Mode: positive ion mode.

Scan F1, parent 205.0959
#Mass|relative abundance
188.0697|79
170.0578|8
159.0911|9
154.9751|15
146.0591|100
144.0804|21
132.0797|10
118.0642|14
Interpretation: [M+H]+, C11H12N2O2, C(=O)(O)C(N)Cc1c[nH]c2ccccc12, Tryptophan [level 2] The isomer O=C(O)CNCc1c[nH]c2ccccc12 fits about as well. Belongs to Indoles and derivatives. Retention 5.5 min.
Annotated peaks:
188.0697: C11H10NO2+ (NH3 lost)
159.0911: C10H11N2+ (CH2O2 lost)
146.0591: C9H8NO+ (C2H5NO lost)
144.0804: C10H10N+ (CH3NO2 lost)
132.0797: C9H10N+ (C2H3NO2 lost)
118.0642: C8H8N+ (C3H5NO2 lost)

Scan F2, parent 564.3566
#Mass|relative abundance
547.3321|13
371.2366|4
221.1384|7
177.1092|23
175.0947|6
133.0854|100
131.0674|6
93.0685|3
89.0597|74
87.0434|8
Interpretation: Level 3: C24H50O13 | [M+NH4]+ | dodecaethylene glycol or isomer | OCCOCCOCCOCCOCCOCCOCCOCCOCCOCCOCCOCCO. Belongs to Organic oxygen compounds > Organooxygen compounds. Retention 9.1 min.
Annotated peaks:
547.3321: C24H51O13+ (NH3 lost)
221.1384: C10H21O5+
175.0947: C8H15O4+
133.0854: C6H13O3+
89.0597: C4H9O2+
87.0434: C4H7O2+

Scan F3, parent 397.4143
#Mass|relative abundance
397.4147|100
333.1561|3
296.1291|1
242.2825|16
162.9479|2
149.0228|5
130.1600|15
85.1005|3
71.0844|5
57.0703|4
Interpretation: C25H53N2O+; most likely C25H52N2O as [M+H]+. No structure assigned. Retention 16.8 min.
Annotated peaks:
397.4147: C25H53N2O+ (precursor)
242.2825: C16H36N+ (C9H17NO lost)
85.1005: C6H13+
71.0844: C5H11+
57.0703: C4H9+
Structure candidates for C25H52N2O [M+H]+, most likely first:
CCCCCCCCCCCCCCCCNC(=O)NCCCCCCCC (in silico), p=12%
1,1,3-trioctylurea, CCCCCCCCNC(=O)N(CCCCCCCC)CCCCCCCC, p=8%
not listed, p=80%

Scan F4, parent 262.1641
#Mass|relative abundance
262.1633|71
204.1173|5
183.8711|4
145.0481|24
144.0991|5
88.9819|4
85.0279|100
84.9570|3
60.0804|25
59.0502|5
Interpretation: Lipid: CAR 5:0;O (C12H23NO5, [M+H]+). Retention 3.3 min.
Annotated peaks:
262.1633: C12H24NO5+ (precursor)
145.0481: C6H9O4+ (C6H15NO lost)
85.0279: C4H5O2+ (C8H19NO3 lost)
60.0804: C3H10N+

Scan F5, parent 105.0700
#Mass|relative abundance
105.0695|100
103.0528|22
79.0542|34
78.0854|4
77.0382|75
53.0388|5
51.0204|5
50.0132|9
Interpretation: The ion is C8H9+. Retention 13.3 min.
Annotated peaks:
105.0695: C8H9+ (precursor)
79.0542: C6H7+ (C2H2 lost)
77.0382: C6H5+ (C2H4 lost)
53.0388: C4H5+ (C4H4 lost)

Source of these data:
Organism or sample type: Mus musculus
Mass spectrometer: 6545 Q-TOF LC/MS
Material: bronchoalveolar lavage fluid
Treatment: no ARDS, untreated
Extract: chloroform-methanol-water (1:3:1)
Latitude and longitude as deposited: 40.00 N, 83.02 W
Health: healthy
Title: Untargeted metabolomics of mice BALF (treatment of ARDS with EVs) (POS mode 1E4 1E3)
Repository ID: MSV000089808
